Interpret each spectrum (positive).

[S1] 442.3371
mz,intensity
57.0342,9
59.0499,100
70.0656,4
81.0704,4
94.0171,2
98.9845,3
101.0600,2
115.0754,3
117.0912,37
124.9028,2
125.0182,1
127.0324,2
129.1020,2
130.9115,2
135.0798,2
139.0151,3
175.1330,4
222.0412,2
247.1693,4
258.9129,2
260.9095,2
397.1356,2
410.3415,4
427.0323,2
PPG (7), CC(O)COC(C)COC(C)COC(C)COC(C)COC(C)COC(C)CO or a close isomer (C21H44O8, [M+NH4]+). Class: Organooxygen compounds. Retention 340 s.
Possible structures for C21H44O8 [M+NH4]+ (probability): PPG (7), CC(O)COC(C)COC(C)COC(C)COC(C)COC(C)COC(C)CO 0.33; CC(O)COCC(C)OCC(C)OCC(C)OCC(C)OCC(C)OCC(C)O 0.06; other 0.61

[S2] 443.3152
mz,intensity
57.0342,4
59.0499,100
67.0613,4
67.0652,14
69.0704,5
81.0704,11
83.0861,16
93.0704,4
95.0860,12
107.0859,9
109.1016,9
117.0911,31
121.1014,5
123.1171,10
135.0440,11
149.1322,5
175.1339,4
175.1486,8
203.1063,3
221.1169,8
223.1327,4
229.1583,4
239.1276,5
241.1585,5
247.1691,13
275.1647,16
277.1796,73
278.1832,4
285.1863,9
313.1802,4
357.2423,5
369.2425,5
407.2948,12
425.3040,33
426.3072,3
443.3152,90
Main product ions: 275.1647 C17H23O3+, 247.1691 C16H23O2+, 117.0911 C6H13O2+, 95.0860 C7H11+, 83.0861 C6H11+, 59.0499 C3H7O+. Ion formula C28H43O4+; adduct and structure open. Retention 383 s.

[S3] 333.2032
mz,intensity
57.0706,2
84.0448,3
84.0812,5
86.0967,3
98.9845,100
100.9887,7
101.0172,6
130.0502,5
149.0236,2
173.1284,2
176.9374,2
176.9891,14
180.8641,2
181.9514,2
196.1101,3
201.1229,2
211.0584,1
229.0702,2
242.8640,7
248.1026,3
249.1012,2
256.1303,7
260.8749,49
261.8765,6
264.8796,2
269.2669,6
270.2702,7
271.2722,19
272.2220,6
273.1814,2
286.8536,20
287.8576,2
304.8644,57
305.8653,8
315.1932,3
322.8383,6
No annotation. Retention 393 s.

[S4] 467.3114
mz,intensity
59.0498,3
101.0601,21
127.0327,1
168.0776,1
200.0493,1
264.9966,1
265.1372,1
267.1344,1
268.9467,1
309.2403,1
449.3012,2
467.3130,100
Fragments: 449.3012 C25H41N2O5+, 101.0601 C5H9O2+, 59.0498 C3H7O+. Formula C25H42N2O6 ([M+H]+), rings plus double bonds: 6. No structure assigned. Retention 420 s.

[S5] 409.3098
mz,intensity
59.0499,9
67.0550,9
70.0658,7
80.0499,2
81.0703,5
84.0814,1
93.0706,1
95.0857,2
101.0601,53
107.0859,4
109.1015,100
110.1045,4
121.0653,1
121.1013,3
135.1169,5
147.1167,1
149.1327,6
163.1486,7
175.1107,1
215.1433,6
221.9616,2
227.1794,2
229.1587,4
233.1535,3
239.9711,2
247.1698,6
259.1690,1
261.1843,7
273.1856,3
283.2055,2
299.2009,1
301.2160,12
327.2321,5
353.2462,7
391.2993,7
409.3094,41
Fragments: 301.2160 C20H29O2+, 109.1015 C8H13+, 101.0601 C5H9O2+, 67.0550 C5H7+. Tentative composition C28H41O2+. Retention 428 s.

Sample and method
Source: Bathymodiolus azoricus
MS platform: Q Exactive
Preparation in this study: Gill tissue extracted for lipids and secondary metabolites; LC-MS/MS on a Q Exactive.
This injection: material: gill tissue
Data set: Bathymodiolus comp
Accession: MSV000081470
